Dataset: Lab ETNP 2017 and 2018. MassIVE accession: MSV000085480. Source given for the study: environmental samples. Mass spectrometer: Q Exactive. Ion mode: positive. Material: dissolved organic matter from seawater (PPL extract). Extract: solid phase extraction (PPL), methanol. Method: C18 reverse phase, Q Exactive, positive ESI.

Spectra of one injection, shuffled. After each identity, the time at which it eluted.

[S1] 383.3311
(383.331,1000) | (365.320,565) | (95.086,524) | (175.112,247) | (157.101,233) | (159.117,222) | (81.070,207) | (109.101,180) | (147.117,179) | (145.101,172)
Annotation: Composition C27H43O+; not identified further. tR 12.1 min.
Peak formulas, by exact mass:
- 81.070 C6H9+
- 95.086 C7H11+
- 109.101 C8H13+
- 145.101 C11H13+
- 147.117 C11H15+
- 157.101 C12H13+
- 159.117 C12H15+
- 175.112 C12H15O+
- 365.320 C27H41+
- 383.331 C27H43O+ precursor

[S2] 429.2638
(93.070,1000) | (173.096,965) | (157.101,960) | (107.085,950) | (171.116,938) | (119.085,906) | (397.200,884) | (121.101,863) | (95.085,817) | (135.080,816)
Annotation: Composition C26H37O5+; not identified further. tR 10.0 min.
Peak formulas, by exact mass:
- 93.070 C7H9+
- 95.085 C7H11+
- 107.085 C8H11+
- 119.085 C9H11+
- 121.101 C9H13+
- 135.080 C9H11O+
- 157.101 C12H13+
- 171.116 C13H15+
- 173.096 C12H13O+

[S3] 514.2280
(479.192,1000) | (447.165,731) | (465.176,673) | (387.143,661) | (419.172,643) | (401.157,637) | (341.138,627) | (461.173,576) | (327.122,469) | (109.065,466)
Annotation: C24H36NO11+; most likely C24H32O11 as [M+NH4]+. No structure assigned. tR 6.9 min.
Peak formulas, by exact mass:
- 109.065 C7H9O+
- 387.143 C21H23O7+
- 419.172 C22H27O8+
- 447.165 C23H27O9+
- 465.176 C23H29O10+
- 479.192 C24H31O10+

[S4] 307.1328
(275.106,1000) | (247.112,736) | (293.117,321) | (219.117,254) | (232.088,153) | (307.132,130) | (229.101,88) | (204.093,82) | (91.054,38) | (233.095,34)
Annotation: Ion formula probably C20H19O3+. tR 10.3 min.
Peak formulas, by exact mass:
- 219.117 C17H15+
- 229.101 C18H13+
- 232.088 C17H12O+•
- 247.112 C18H15O+
- 275.106 C19H15O2+
- 293.117 C19H17O3+
- 307.132 C20H19O3+ precursor

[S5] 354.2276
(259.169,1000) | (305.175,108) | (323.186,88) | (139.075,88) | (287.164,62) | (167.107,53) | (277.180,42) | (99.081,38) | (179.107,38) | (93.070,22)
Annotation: Composition C19H32NO5+; not identified further. tR 10.4 min.
Peak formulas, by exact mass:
- 139.075 C8H11O2+
- 167.107 C10H15O2+
- 259.169 C17H23O2+
- 277.180 C17H25O3+
- 287.164 C18H23O3+
- 305.175 C18H25O4+
- 323.186 C18H27O5+

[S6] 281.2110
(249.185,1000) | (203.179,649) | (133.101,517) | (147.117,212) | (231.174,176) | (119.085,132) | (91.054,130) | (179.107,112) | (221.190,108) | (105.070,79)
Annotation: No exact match. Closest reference: Methyl jasmonate, CCC=CCC1C(=O)CCC1CC(=O)OC ([M+H]+ 225.1485), shifted by +56.0626 (+C4H8). (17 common, 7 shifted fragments) Likely C17H28O3, observed as [M+H]+. The scaffold is a hypothesis. tR 10.4 min.
Peak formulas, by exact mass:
- 91.054 C7H7+
- 105.070 C8H9+
- 119.085 C9H11+
- 133.101 C10H13+
- 147.117 C11H15+
- 203.179 C15H23+
- 221.190 C15H25O+
- 231.174 C16H23O+
- 249.185 C16H25O2+

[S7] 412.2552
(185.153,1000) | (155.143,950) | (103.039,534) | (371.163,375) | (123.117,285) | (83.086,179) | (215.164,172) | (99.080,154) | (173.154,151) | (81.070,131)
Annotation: C18H38NO9+; most likely C18H34O9 as [M+NH4]+. No structure assigned. tR 10.4 min.
Peak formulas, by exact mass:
- 81.070 C6H9+
- 83.086 C6H11+
- 99.080 C6H11O+
- 103.039 C4H7O3+
- 123.117 C9H15+
- 155.143 C10H19O+
- 173.154 C10H21O2+
- 185.153 C11H21O2+
- 215.164 C12H23O3+

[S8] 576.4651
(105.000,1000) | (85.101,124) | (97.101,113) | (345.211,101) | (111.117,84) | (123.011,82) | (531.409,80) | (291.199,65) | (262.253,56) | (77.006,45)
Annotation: C32H66NO5S+; most likely C32H62O5S as [M+NH4]+. No structure assigned. tR 11.3 min.
Peak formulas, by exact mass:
- 77.006 C2H5OS+
- 85.101 C6H13+
- 97.101 C7H13+
- 105.000 C3H5O2S+
- 111.117 C8H15+
- 123.011 C3H7O3S+
- 262.253 C18H32N+
- 291.199 C15H31O3S+
- 531.409 C30H59O5S+

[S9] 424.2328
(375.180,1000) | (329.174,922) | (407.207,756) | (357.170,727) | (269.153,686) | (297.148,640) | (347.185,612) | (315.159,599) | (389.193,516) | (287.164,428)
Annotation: C22H34NO7+; most likely C22H30O7 as [M+NH4]+. No structure assigned. tR 9.5 min.
Peak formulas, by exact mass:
- 287.164 C18H23O3+
- 297.148 C19H21O3+
- 315.159 C19H23O4+
- 329.174 C20H25O4+
- 347.185 C20H27O5+
- 357.170 C21H25O5+
- 375.180 C21H27O6+
- 407.207 C22H31O7+

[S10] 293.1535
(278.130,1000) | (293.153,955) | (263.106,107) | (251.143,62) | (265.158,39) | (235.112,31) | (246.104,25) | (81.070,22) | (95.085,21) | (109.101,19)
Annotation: Composition C20H21O2+; not identified further. tR 10.6 min.
Peak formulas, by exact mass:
- 251.143 C18H19O+
- 263.106 C18H15O2+
- 278.130 C19H18O2+•
- 293.153 C20H21O2+ precursor

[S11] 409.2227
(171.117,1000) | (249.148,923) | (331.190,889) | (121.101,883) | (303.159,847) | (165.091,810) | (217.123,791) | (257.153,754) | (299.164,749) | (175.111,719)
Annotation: C22H33O7+; most likely C22H32O7 as [M+H]+. No structure assigned. tR 9.6 min.
Peak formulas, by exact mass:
- 121.101 C9H13+
- 165.091 C10H13O2+
- 171.117 C13H15+
- 175.111 C12H15O+
- 217.123 C14H17O2+
- 249.148 C15H21O3+
- 257.153 C17H21O2+
- 299.164 C19H23O3+
- 303.159 C18H23O4+
- 331.190 C20H27O4+

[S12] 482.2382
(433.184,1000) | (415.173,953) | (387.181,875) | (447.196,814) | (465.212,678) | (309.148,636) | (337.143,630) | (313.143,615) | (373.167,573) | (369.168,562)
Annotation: C24H36NO9+; most likely C24H32O9 as [M+NH4]+. No structure assigned. tR 8.2 min.
Peak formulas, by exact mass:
- 337.143 C21H21O4+
- 387.181 C22H27O6+
- 433.184 C23H29O8+
- 465.212 C24H33O9+

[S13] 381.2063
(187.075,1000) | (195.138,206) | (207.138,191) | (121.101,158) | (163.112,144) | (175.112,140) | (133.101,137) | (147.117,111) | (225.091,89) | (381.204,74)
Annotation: Composition C24H29O4+; not identified further. tR 10.4 min.
Peak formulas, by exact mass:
- 121.101 C9H13+
- 133.101 C10H13+
- 147.117 C11H15+
- 163.112 C11H15O+
- 175.112 C12H15O+
- 187.075 C12H11O2+
- 195.138 C12H19O2+
- 207.138 C13H19O2+
- 225.091 C15H13O2+
- 381.204 C24H29O4+ precursor

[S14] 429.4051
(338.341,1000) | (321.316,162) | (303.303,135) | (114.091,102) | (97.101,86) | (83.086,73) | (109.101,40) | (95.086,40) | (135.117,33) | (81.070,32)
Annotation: Composition C25H53N2O3+; not identified further. tR 11.5 min.
Peak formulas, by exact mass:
- 83.086 C6H11+
- 97.101 C7H13+
- 109.101 C8H13+
- 114.091 C6H12NO+
- 321.316 C22H41O+
- 338.341 C22H44NO+

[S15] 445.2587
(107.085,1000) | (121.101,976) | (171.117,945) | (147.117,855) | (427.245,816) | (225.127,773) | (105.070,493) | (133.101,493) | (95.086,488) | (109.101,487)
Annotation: Composition C26H37O6+; not identified further. tR 10.3 min.
Peak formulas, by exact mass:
- 95.086 C7H11+
- 105.070 C8H9+
- 107.085 C8H11+
- 109.101 C8H13+
- 121.101 C9H13+
- 133.101 C10H13+
- 147.117 C11H15+
- 171.117 C13H15+
- 225.127 C16H17O+

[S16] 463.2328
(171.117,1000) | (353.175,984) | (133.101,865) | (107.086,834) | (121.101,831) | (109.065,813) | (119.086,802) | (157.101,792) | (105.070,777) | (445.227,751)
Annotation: Composition C25H35O8+; not identified further. tR 9.5 min.
Peak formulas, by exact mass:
- 105.070 C8H9+
- 107.086 C8H11+
- 109.065 C7H9O+
- 119.086 C9H11+
- 121.101 C9H13+
- 133.101 C10H13+
- 157.101 C12H13+
- 171.117 C13H15+
- 353.175 C22H25O4+

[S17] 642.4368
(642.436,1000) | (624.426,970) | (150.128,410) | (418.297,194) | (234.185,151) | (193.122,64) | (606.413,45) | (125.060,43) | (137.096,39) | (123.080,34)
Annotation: Composition C38H60NO7+; not identified further. tR 10.1 min.
Peak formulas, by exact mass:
- 125.060 C7H9O2+
- 150.128 C10H16N+
- 193.122 C12H17O2+
- 234.185 C15H24NO+
- 606.413 C38H56NO5+
- 624.426 C38H58NO6+
- 642.436 C38H60NO7+ precursor

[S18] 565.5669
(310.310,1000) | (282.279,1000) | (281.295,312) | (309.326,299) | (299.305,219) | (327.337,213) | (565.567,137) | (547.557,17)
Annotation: Composition C36H73N2O2+; not identified further. tR 12.7 min.
Peak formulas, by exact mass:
- 281.295 C18H37N2+
- 282.279 C18H36NO+
- 299.305 C18H39N2O+
- 309.326 C20H41N2+
- 310.310 C20H40NO+
- 327.337 C20H43N2O+
- 565.567 C36H73N2O2+ precursor

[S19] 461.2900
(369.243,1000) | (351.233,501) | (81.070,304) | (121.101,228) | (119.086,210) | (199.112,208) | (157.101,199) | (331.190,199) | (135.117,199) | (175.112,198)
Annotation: Composition C27H41O6+; not identified further. tR 10.5 min.
Peak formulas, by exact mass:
- 81.070 C6H9+
- 119.086 C9H11+
- 121.101 C9H13+
- 135.117 C10H15+
- 157.101 C12H13+
- 175.112 C12H15O+
- 199.112 C14H15O+
- 331.190 C20H27O4+
- 351.233 C24H31O2+
- 369.243 C24H33O3+

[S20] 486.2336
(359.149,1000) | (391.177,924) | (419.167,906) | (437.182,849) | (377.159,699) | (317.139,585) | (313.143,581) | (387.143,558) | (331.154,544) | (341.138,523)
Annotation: C23H36NO10+; most likely C23H32O10 as [M+NH4]+. No structure assigned. tR 8.0 min.
Peak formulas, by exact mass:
- 341.138 C20H21O5+
- 359.149 C20H23O6+
- 377.159 C20H25O7+
- 387.143 C21H23O7+
- 391.177 C21H27O7+
- 437.182 C22H29O9+

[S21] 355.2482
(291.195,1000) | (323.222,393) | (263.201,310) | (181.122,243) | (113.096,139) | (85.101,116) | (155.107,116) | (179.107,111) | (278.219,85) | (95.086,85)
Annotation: C20H35O5+; most likely C20H34O5 as [M+H]+. No structure assigned. tR 10.8 min.
Peak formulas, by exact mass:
- 85.101 C6H13+
- 95.086 C7H11+
- 113.096 C7H13O+
- 155.107 C9H15O2+
- 179.107 C11H15O2+
- 181.122 C11H17O2+
- 263.201 C17H27O2+
- 291.195 C18H27O3+
- 323.222 C19H31O4+

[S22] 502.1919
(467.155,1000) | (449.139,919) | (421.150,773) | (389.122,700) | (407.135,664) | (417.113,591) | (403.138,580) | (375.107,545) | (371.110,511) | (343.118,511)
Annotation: C22H32NO12+; most likely C22H28O12 as [M+NH4]+. No structure assigned. tR 4.6 min.
Peak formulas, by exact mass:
- 343.118 C19H19O6+
- 375.107 C19H19O8+
- 389.122 C20H21O8+
- 403.138 C21H23O8+
- 407.135 C20H23O9+
- 421.150 C21H25O9+
- 467.155 C22H27O11+
Ranked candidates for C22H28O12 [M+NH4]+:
- COC(=O)C12OCC34C(CC(C(C)=O)C(C)(CC(=O)O)C3C(O)C1O)OC(=O)C(OC(C)=O)C24, p=0.24
- none of these, p=0.76

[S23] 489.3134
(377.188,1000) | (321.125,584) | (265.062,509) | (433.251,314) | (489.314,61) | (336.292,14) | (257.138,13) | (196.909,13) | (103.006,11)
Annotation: C29H46O4P+; most likely C29H45O4P as [M+H]+. No structure assigned. tR 11.9 min.
Peak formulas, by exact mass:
- 265.062 C13H14O4P+
- 321.125 C17H22O4P+
- 377.188 C21H30O4P+
- 433.251 C25H38O4P+
- 489.314 C29H46O4P+ precursor
Ranked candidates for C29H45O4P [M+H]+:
- bis(2,4-ditert-butylphenyl) methyl phosphate, COP(=O)(Oc1ccc(C(C)(C)C)cc1C(C)(C)C)Oc1ccc(C(C)(C)C)cc1C(C)(C)C, p=0.30
- Cc1cc(C(C)(C)C)c(OP(=O)(O)Oc2ccc(C(C)(C)C)cc2C(C)(C)C)c(C(C)(C)C)c1 (in silico), p=0.08
- none of these, p=0.62

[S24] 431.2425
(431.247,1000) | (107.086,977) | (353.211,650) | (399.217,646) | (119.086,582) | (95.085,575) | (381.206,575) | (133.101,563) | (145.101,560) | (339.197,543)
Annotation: Composition C25H35O6+; not identified further. tR 10.0 min.
Peak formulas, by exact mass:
- 95.085 C7H11+
- 107.086 C8H11+
- 119.086 C9H11+
- 133.101 C10H13+
- 145.101 C11H13+
- 339.197 C22H27O3+
- 353.211 C23H29O3+
- 381.206 C24H29O4+
- 399.217 C24H31O5+
- 431.247 C25H35O6+ precursor
